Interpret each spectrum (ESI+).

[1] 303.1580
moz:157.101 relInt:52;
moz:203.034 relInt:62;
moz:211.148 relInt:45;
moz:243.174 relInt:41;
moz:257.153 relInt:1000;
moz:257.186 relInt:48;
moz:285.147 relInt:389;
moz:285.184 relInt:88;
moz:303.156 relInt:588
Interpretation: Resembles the [M+H]+ spectrum of 8,9-epoxy-14-oxo-germacra-1,10E,4,5Z,7,11-trienolide (C=C1C(=O)OC2C=C(C)CCC=C(C=O)C3OC3C12, m/z 261.1121); the precursor differs by +C3H6. Likely C18H22O4, observed as [M+H]+. The scaffold is a hypothesis. Observed at 16.6 min.
Peak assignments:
303.156 precursor
285.147 C18H21O3+ (loss of H2O)
257.153 C17H21O2+ (loss of CH2O2)
211.148 C16H19+ (loss of C2H4O4)

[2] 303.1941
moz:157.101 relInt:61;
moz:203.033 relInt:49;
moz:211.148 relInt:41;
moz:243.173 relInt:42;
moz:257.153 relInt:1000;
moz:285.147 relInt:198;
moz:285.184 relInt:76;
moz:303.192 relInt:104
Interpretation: Composition C19H27O3+; not identified further. (p = 1.00). Observed at 16.6 min.
Peak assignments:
303.192 precursor
285.184 C19H25O2+ (loss of H2O)
257.153 C17H21O2+ (loss of C2H6O)
243.173 C17H23O+ (loss of C2H4O2)
211.148 C16H19+ (loss of C3H8O3)
157.101 C12H13+

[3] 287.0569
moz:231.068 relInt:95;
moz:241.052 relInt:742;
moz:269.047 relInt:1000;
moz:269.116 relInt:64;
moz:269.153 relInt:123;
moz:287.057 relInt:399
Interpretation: Level 2: Oxazepam | C15H11ClN2O2 | [M+H]+ | O=C1Nc2ccc(Cl)cc2C(c2ccccc2)=NC1O. (Benzodiazepines). Observed at 16.7 min.
Peak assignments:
287.057 precursor
269.047 C15H10ClN2O+ (loss of H2O)
241.052 C14H10ClN2+ (loss of CH2O2)
231.068 C13H12ClN2+ (loss of C2O2)

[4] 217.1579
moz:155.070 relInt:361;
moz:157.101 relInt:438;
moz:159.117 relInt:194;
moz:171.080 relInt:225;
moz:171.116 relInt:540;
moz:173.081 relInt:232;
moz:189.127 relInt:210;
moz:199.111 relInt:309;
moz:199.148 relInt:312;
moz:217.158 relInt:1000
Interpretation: Composition C15H21O+; not identified further. (p = 1.00). Observed at 16.6 min.
Peak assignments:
217.158 precursor
199.148 C15H19+ (loss of H2O)
189.127 C13H17O+ (loss of C2H4)
171.116 C13H15+ (loss of C2H6O)
159.117 C12H15+ (loss of C3H6O)
157.101 C12H13+ (loss of C3H8O)

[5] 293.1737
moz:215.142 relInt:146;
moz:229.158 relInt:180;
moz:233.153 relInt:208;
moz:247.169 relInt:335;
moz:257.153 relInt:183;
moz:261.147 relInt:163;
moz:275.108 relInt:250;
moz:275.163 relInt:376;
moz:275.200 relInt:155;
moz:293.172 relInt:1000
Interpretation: Composition C17H25O4+; not identified further. (p = 0.99). Observed at 16.6 min.
Peak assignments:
293.172 precursor
275.163 C17H23O3+ (loss of H2O)
261.147 C16H21O3+ (loss of CH4O)
257.153 C17H21O2+ (loss of 2 H2O)
247.169 C16H23O2+ (loss of CH2O2)
233.153 C15H21O2+ (loss of C2H4O2)
229.158 C16H21O+ (loss of CH2O2 + H2O)
215.142 C15H19O+ (loss of C2H6O3)

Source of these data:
Mass spectrometer: Q Exactive HF
Extract: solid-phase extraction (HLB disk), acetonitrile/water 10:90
Method: LC-HRMS Q Exactive HF, positive mode
Material: river surface water
Setting: river, Luxembourg monitoring
Dataset: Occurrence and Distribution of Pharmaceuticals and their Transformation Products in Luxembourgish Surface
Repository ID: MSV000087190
